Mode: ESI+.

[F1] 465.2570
[74.060, 26](C3H8NO+) [81.070, 10](C6H9+) [89.060, 13](C4H9O2+) [123.117, 17](C9H15+) [133.065, 100](C9H9O+) [133.086, 5](C6H13O3+)
[134.068, 19] [141.016, 18](C4H6NaO4+) [156.138, 4] [178.120, 21](C9H17NNaO+) [227.201, 18](C14H27O2+) [263.126, 10](C13H20NaO4+)
[279.122, 5] [296.146, 40](C13H23NNaO5+) [310.125, 5](C13H21NNaO6+) [400.852, 5] [418.259, 25] [465.261, 45](precursor)
Best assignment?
Likely formula C22H38N2O7 ([M+Na]+, ion C22H38N2NaO7+). Confidence 0.94. It comes off at 5.0 min.

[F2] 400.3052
[55.055, 10](C4H7+) [57.070, 78](C4H9+) [73.029, 23](C3H5O2+) [83.086, 28](C6H11+) [89.060, 63] [101.096, 24](C6H13O+)
[121.065, 50](C8H9O+) [133.086, 27] [135.003, 33] [165.091, 33](C10H13O2+) [199.073, 64] [200.075, 10]
[268.263, 28](C17H34NO+) [269.267, 9] [271.153, 100](C14H23O5+) [296.293, 23](C19H38NO+) [297.296, 8] [299.160, 8]
Best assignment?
Ion formula C22H42NO5+; adduct and structure open. Class: Benzene and substituted derivatives. Confidence 1.00. It comes off at 6.4 min.

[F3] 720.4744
[67.054, 5](C5H7+) [69.070, 11](C5H9+) [73.065, 7](C4H9O+) [81.070, 14](C6H9+) [87.044, 20](C4H7O2+) [89.060, 100](C4H9O2+)
[93.070, 13](C7H9+) [95.085, 11](C7H11+) [121.101, 24](C9H13+) [133.086, 53](C6H13O3+) [139.112, 53](C9H15O+) [157.122, 10](C9H17O2+)
[177.112, 10](C8H17O4+) [183.138, 100](C11H19O2+) [199.133, 9](C11H19O3+) [201.149, 20](C11H21O3+) [245.175, 11](C13H25O4+) [289.200, 7](C15H29O5+)
Best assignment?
Likely formula C33H66O15 ([M+NH4]+, ion C33H70NO15+). Confidence 0.94. It comes off at 4.4 min.

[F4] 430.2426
[73.029, 2] [81.070, 10](C6H9+) [84.081, 10](C5H10N+) [87.044, 3] [89.059, 7](C4H9O2+) [99.044, 8](C5H7O2+)
[101.023, 9](C4H5O3+) [102.091, 10](C5H12NO+) [123.117, 42](C9H15+) [129.055, 7](C6H9O3+) [145.050, 10](C6H9O4+) [173.081, 25](C8H13O4+)
[202.107, 36](C9H16NO4+) [230.139, 100](C11H20NO4+) [256.155, 3] [288.887, 2] [306.895, 8] [430.243, 37](precursor)
What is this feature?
Likely formula C21H35NO8 ([M+H]+, ion C21H36NO8+). Confidence 0.92. It comes off at 3.1 min.
Chance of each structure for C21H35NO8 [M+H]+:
CCOC(=O)CCC(=O)OCCN1C(C)(C)CC(OC(=O)CCC(=O)O)CC1(C)C (in silico) (0.20)
not listed (0.80)

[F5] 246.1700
[56.965, 7] [70.065, 20](C4H8N+) [84.960, 28] [86.096, 19](C5H12N+) [114.091, 100](C6H12NO+) [120.081, 21](C8H10N+)
[131.002, 11] [158.118, 23](C8H16NO2+) [158.997, 6] [163.028, 18] [173.012, 17] [182.996, 6]
[183.102, 14](C10H15O3+) [189.007, 6] [201.007, 34] [219.018, 50] [228.123, 6] [237.028, 15]
Identity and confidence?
Ion formula C12H24NO4+; adduct and structure open. Confidence 0.95. It comes off at 1.0 min.

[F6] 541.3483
[58.066, 71](C3H8N+) [81.070, 14](C6H9+) [84.081, 18](C5H10N+) [123.117, 50](C9H15+) [140.143, 100](C9H18N+) [145.049, 15](C6H9O4+)
[202.107, 96](C9H16NO4+) [203.110, 2] [228.123, 3] [258.170, 4] [284.185, 12](C15H26NO4+) [291.166, 2]
[341.243, 42](C18H33N2O4+) [343.222, 2] [523.277, 2] [541.348, 58](precursor)
What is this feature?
Likely formula C28H48N2O8 ([M+H]+, ion C28H49N2O8+). Confidence 0.90. It comes off at 2.7 min.
Chance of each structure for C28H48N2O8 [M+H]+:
CC1(C)CC(OC(=O)CCC(=O)OCCOC(=O)CCC(=O)OC2CC(C)(C)NC(C)(C)C2)CC(C)(C)N1 (in silico) (0.16)
not listed (0.84)

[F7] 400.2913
[57.034, 81](C3H5O+) [59.050, 100](C3H7O+) [73.029, 54](C3H5O2+) [75.044, 70](C3H7O2+) [89.060, 77](C4H9O2+) [97.065, 15](C6H9O+)
[99.081, 26](C6H11O+) [113.060, 17](C6H9O2+) [115.075, 55](C6H11O2+) [117.091, 24](C6H13O2+) [133.086, 94](C6H13O3+) [173.117, 40](C9H17O3+)
[191.128, 28](C9H19O4+) [345.196, 15] [363.207, 42] [364.209, 28] [381.217, 16] [383.264, 29](C18H39O8+)
Which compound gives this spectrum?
Likely formula C18H38O8 ([M+NH4]+, ion C18H42NO8+). Class: Organooxygen compounds. Confidence 0.95. It comes off at 3.3 min.

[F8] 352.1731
[58.066, 13](C3H8N+) [69.070, 8](C5H9+) [70.065, 4](C4H8N+) [81.070, 22](C6H9+) [90.976, 3] [96.081, 3](C6H10N+)
[107.086, 10](C8H11+) [109.101, 3](C8H13+) [123.117, 4](C9H15+) [138.128, 56](C9H16N+) [155.031, 51](C5H8NaO4+) [184.133, 3](C10H18NO2+)
[193.119, 3](C10H18NaO2+) [202.108, 6](C9H16NO4+) [220.132, 13](C11H19NNaO2+) [288.927, 4] [292.151, 9](C14H23NNaO4+) [352.173, 100](precursor)
What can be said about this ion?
Likely formula C16H27NO6 ([M+Na]+, ion C16H27NNaO6+). Confidence 0.98. It comes off at 5.2 min.

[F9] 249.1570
[84.960, 22] [98.976, 4] [102.970, 3] [136.073, 100](C6H11NNaO+) [158.997, 4] [174.900, 5]
[177.007, 3] [184.969, 7] [192.911, 15] [203.022, 6] [203.939, 6] [208.941, 6]
[210.921, 7] [220.906, 5] [220.926, 4] [226.954, 11] [238.916, 5] [249.157, 34](precursor)
Identity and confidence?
Ion formula C12H22N2NaO2+; adduct and structure open. Confidence 0.98. It comes off at 0.9 min.

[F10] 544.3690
[73.029, 5](C3H5O2+) [81.070, 14](C6H9+) [83.049, 5](C5H7O+) [87.044, 13](C4H7O2+) [89.060, 91](C4H9O2+) [93.070, 14](C7H9+)
[95.086, 5](C7H11+) [121.101, 17](C9H13+) [123.117, 6](C9H15+) [133.086, 41](C6H13O3+) [139.112, 47](C9H15O+) [156.138, 5](C9H18NO+)
[157.122, 4] [177.112, 7](C8H17O4+) [183.138, 100](C11H19O2+) [199.132, 5](C11H19O3+) [201.148, 17](C11H21O3+) [289.203, 5]
Best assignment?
Likely formula C25H50O11 ([M+NH4]+, ion C25H54NO11+). Confidence 0.97. It comes off at 4.2 min.

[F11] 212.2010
[55.055, 5](C4H7+) [56.965, 3] [58.066, 5](C3H8N+) [70.065, 5](C4H8N+) [81.070, 3](C6H9+) [83.086, 17](C6H11+)
[84.960, 10] [86.097, 2](C5H12N+) [88.953, 3] [112.112, 57](C7H14N+) [113.116, 3] [130.123, 60](C7H16NO+)
[161.958, 7] [170.963, 3] [184.969, 3] [194.118, 2] [203.023, 5] [212.201, 100](precursor)
Identity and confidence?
Likely formula C13H25NO ([M+H]+, ion C13H26NO+). Confidence 0.93. It comes off at 3.2 min.
Chance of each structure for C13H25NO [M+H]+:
N-cyclohexyl-N-methylcyclohexanamine oxide, C[N+]([O-])(C1CCCCC1)C1CCCCC1 (in silico) (0.09)
2-[cyclohexyl(methyl)amino]cyclohexan-1-ol, CN(C1CCCCC1)C1CCCCC1O (0.07)
not listed (0.84)

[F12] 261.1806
[86.097, 16](C5H12N+) [100.076, 4](C5H10NO+) [112.076, 7](C6H10NO+) [114.091, 100](C6H12NO+) [115.095, 2] [148.061, 3]
[158.118, 42](C8H16NO2+) [243.170, 2] [244.936, 2] [261.181, 75](precursor)
Identity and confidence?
Likely formula C12H24N2O4 ([M+H]+, ion C12H25N2O4+). Confidence 0.93. It comes off at 0.4 min.

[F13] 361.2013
[121.065, 26](C8H9O+) [135.080, 14](C9H11O+) [147.081, 100](C10H11O+) [161.096, 10](C11H13O+) [171.081, 40](C12H11O+) [173.096, 40](C12H13O+)
[223.112, 24] [237.128, 12] [239.143, 12](C17H19O+) [249.128, 9](C18H17O+) [265.159, 16](C19H21O+) [266.166, 11](C19H22O+•)
[279.174, 14](C20H23O+) [289.158, 23](C21H21O+) [307.169, 19](C21H23O2+) [325.180, 15](C21H25O3+) [338.911, 9] [343.191, 30](C21H27O4+)
What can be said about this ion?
Likely formula C21H28O5 ([M+H]+, ion C21H29O5+). Class: Steroids and steroid derivatives. Confidence 1.00. It comes off at 3.8 min.
Chance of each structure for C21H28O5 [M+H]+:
prednisolone, CC12C=CC(=O)C=C1CCC1C2C(O)CC2(C)C1CCC2(O)C(=O)CO (0.23)
CC12C=CC(=O)C=C1C(O)CC1C2CCC2(C)C1CCC2(O)C(=O)CO (0.04)
CC12C=CC(=O)C=C1CCC1C2CCC2(C)C(O)(C(=O)CO)CCC12O (0.03)
not listed (0.70)

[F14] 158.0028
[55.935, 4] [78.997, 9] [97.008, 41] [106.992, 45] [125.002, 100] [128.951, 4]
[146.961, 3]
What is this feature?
Unassigned. It comes off at 1.2 min.

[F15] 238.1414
[56.965, 4] [84.960, 4] [89.060, 74] [123.080, 6](C8H11O+) [133.086, 30] [164.106, 4](C10H14NO+)
[177.112, 2] [192.102, 3] [195.150, 10] [198.001, 28] [203.934, 2] [209.165, 10]
[214.962, 4] [214.983, 2] [216.011, 26] [220.097, 6] [221.924, 3] [238.141, 100](precursor)
Annotation?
Likely formula C11H21NO3 ([M+Na]+, ion C11H21NNaO3+). Another ion of the same compound would help confirm this. Confidence 0.90. It comes off at 3.5 min.

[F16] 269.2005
[122.097, 4] [147.091, 2] [211.123, 12](C14H15N2+) [226.147, 100](C15H18N2+•) [227.151, 11] [258.937, 3]
Identity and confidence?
Likely formula C18H24N2 ([M+H]+, ion C18H25N2+). Confidence 0.99. It comes off at 4.2 min.
Chance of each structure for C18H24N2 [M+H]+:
4-N-phenyl-1-N,4-N-di(propan-2-yl)benzene-1,4-diamine, CC(C)Nc1ccc(N(c2ccccc2)C(C)C)cc1 (0.22)
N-propan-2-yl-4-[4-(propan-2-ylamino)phenyl]aniline, CC(C)Nc1ccc(-c2ccc(NC(C)C)cc2)cc1 (0.03)
not listed (0.75)

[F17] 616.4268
[67.055, 24](C5H7+) [73.029, 9](C3H5O2+) [73.065, 10](C4H9O+) [80.055, 3] [81.070, 60](C6H9+) [87.044, 19](C4H7O2+)
[89.060, 100](C4H9O2+) [90.063, 3] [90.977, 3] [100.076, 7] [102.067, 4] [117.091, 7](C6H13O2+)
[123.117, 30](C9H15+) [124.081, 3] [133.086, 49](C6H13O3+) [177.112, 12](C8H17O4+) [185.154, 6](C11H21O2+) [447.347, 8]
Identity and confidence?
Level 4: C29H62NO12+. It comes off at 4.5 min.

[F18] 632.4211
[69.070, 10](C5H9+) [73.065, 6](C4H9O+) [81.070, 13](C6H9+) [87.044, 11](C4H7O2+) [89.060, 78](C4H9O2+) [93.070, 9](C7H9+)
[95.085, 6](C7H11+) [97.065, 6](C6H9O+) [121.101, 23](C9H13+) [133.086, 45](C6H13O3+) [139.112, 44](C9H15O+) [157.122, 7](C9H17O2+)
[177.112, 11](C8H17O4+) [183.138, 100](C11H19O2+) [199.132, 7](C11H19O3+) [201.148, 16](C11H21O3+) [245.175, 12](C13H25O4+) [289.201, 7](C15H29O5+)
Best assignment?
Likely formula C29H58O13 ([M+NH4]+, ion C29H62NO13+). Confidence 0.98. It comes off at 4.3 min.

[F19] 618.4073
[69.070, 8](C5H9+) [87.044, 14](C4H7O2+) [89.060, 100](C4H9O2+) [97.101, 16](C7H13+) [125.096, 14](C8H13O+) [133.086, 47](C6H13O3+)
[143.107, 8](C8H15O2+) [169.122, 63](C10H17O2+) [177.112, 13](C8H17O4+) [186.188, 8] [272.169, 7] [292.084, 7]
[447.347, 9]
Best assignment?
Likely formula C28H56O13 ([M+NH4]+, ion C28H60NO13+). Confidence 0.95. It comes off at 4.0 min.

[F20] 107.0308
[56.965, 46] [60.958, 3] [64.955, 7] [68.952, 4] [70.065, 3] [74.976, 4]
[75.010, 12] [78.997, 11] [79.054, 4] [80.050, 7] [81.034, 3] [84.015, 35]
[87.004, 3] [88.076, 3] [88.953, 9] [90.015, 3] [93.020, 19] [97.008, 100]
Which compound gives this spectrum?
Unknown. It comes off at 2.1 min.

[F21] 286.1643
[58.066, 17](C3H8N+) [81.070, 11](C6H9+) [84.960, 6] [86.060, 64](C4H8NO+) [112.076, 10](C6H10NO+) [123.117, 100](C9H15+)
[124.120, 5] [168.138, 23](C10H18NO+) [199.064, 5] [217.075, 6] [234.952, 3] [235.086, 3]
[244.936, 23] [245.069, 3] [245.936, 3] [262.946, 8] [263.080, 3] [286.164, 12](precursor)
What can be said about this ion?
Likely formula C14H23NO5 ([M+H]+, ion C14H24NO5+). Confidence 0.94. It comes off at 3.4 min.
Chance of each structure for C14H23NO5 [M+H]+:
CC1(C)CC(OC(=O)CCC(=O)O)CC(C)(C)N1C=O (in silico) (0.21)
not listed (0.79)

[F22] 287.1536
[180.081, 100](C13H10N+) [181.089, 64](C13H11N+•) [182.092, 3] [195.091, 4](C13H11N2+) [287.154, 17](precursor)
What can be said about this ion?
Likely formula C20H18N2 ([M+H]+, ion C20H19N2+). Confidence 0.94. It comes off at 6.6 min.

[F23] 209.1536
[71.049, 34](C4H7O+) [84.960, 93] [99.044, 26](C5H7O2+) [99.080, 26](C6H11O+) [107.086, 20](C8H11+) [109.101, 46](C8H13+)
[123.080, 79](C8H11O+) [133.101, 32](C10H13+) [149.133, 24](C11H17+) [151.112, 100](C10H15O+) [173.132, 19](C13H17+) [176.981, 20]
[184.969, 42] [185.969, 78] [186.965, 93] [191.143, 21](C13H19O+) [203.938, 20] [209.153, 26](precursor)
What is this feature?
Likely formula C13H20O2 ([M+H]+, ion C13H21O2+). Confidence 0.94. It comes off at 2.9 min.
Chance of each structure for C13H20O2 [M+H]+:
CC(=O)C=CC12OC1(C)CCCC2(C)C (0.10)
CC(=O)C=CC1C(C)=CC(O)CC1(C)C (0.05)
not listed (0.85)

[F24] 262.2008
[71.049, 14](C4H7O+) [90.977, 10] [99.044, 10](C5H7O2+) [99.081, 13](C6H11O+) [109.101, 82](C8H13+) [121.101, 8](C9H13+)
[123.080, 20](C8H11O+) [127.075, 11](C7H11O2+) [127.112, 94](C8H15O+) [133.101, 8](C10H13+) [149.133, 10](C11H17+) [151.112, 37](C10H15O+)
[169.122, 12](C10H17O2+) [173.133, 10](C13H17+) [191.143, 25](C13H19O+) [209.154, 77](C13H21O2+) [227.164, 100](C13H23O3+) [244.936, 47]
Identity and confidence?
Likely formula C13H24O4 ([M+NH4]+, ion C13H28NO4+). Confidence 0.98. It comes off at 3.0 min.
Chance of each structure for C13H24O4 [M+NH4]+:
CC(=O)CCC(O)C1(C)CCC(C(C)(C)O)O1 (0.11)
not listed (0.89)

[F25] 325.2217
[55.055, 9](C4H7+) [57.034, 100](C3H5O+) [59.050, 66](C3H7O+) [69.070, 8](C5H9+) [73.029, 34](C3H5O2+) [75.044, 63](C3H7O2+)
[87.044, 6](C4H7O2+) [91.039, 6](C3H7O3+) [97.065, 14](C6H9O+) [99.080, 14](C6H11O+) [113.060, 15](C6H9O2+) [115.075, 47](C6H11O2+)
[117.091, 10](C6H13O2+) [133.086, 51](C6H13O3+) [173.117, 17](C9H17O3+) [191.128, 14](C9H19O4+) [193.084, 6] [302.903, 7]
What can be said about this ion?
Likely formula C15H32O7 ([M+H]+, ion C15H33O7+). Confidence 0.95. It comes off at 2.8 min.
Chance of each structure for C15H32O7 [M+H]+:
CC(O)COCC(COCC(C)OCC(C)O)OCC(C)O (0.12)
CC(O)COC(C)COCC(O)COC(C)COC(C)CO (0.05)
not listed (0.83)

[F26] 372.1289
[73.029, 15](C3H5O2+) [87.044, 14](C4H7O2+) [89.060, 98](C4H9O2+) [91.054, 100](C7H7+) [99.044, 25](C5H7O2+) [123.117, 17](C9H15+)
[127.039, 44](C6H7O3+) [133.086, 56](C6H13O3+) [137.060, 38](C8H9O2+) [143.094, 22] [145.050, 30](C6H9O4+) [155.034, 63](C7H7O4+)
[173.044, 52](C7H9O5+) [177.112, 17](C8H17O4+) [201.040, 24](C8H9O6+) [202.107, 14](C9H16NO4+) [243.146, 11] [330.919, 15]
Annotation?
Ion formula C16H22NO9+; adduct and structure open. Confidence 0.96. It comes off at 2.9 min.

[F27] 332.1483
[57.070, 2] [58.066, 20] [69.070, 2] [81.070, 2] [83.080, 2] [84.960, 4]
[95.086, 3] [105.033, 9](C7H5O+) [123.117, 5](C9H15+) [135.003, 24] [140.144, 3] [149.060, 100](C9H9O2+)
[150.063, 3] [308.905, 3] [314.876, 3] [320.887, 5] [321.384, 3] [329.891, 3]
What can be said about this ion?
Ion formula C18H22NO5+; adduct and structure open. Class: Benzene and substituted derivatives. Confidence 0.97. It comes off at 1.9 min.

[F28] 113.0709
[95.060, 100](C5H7N2+) [96.064, 3] [107.001, 2] [113.071, 29](precursor)
Which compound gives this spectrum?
Likely formula C5H8N2O ([M+H]+, ion C5H9N2O+). Confidence 0.97. It comes off at 0.3 min.
Chance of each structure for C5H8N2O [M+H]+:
OCCc1c[nH]cn1 (0.25)
not listed (0.75)

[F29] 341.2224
[59.050, 22](C3H7O+) [84.081, 21](C5H10N+) [86.097, 100](C5H12N+) [87.044, 9](C4H7O2+) [91.054, 43](C7H7+) [186.923, 9]
[202.954, 7] [204.934, 29] [222.944, 9] [229.075, 7] [233.165, 62](C14H21N2O+) [247.087, 7]
[276.953, 38] [294.965, 15] [304.906, 16] [312.878, 26] [313.027, 8] [341.223, 26](precursor)
Annotation?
Likely formula C21H28N2O2 ([M+H]+, ion C21H29N2O2+). Confidence 0.92. It comes off at 3.4 min.

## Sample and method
Instrument: Q Exactive
Study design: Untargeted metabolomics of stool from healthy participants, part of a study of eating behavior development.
Run type: blank
Method: C18 RP-UHPLC, Q Exactive, positive mode
Title: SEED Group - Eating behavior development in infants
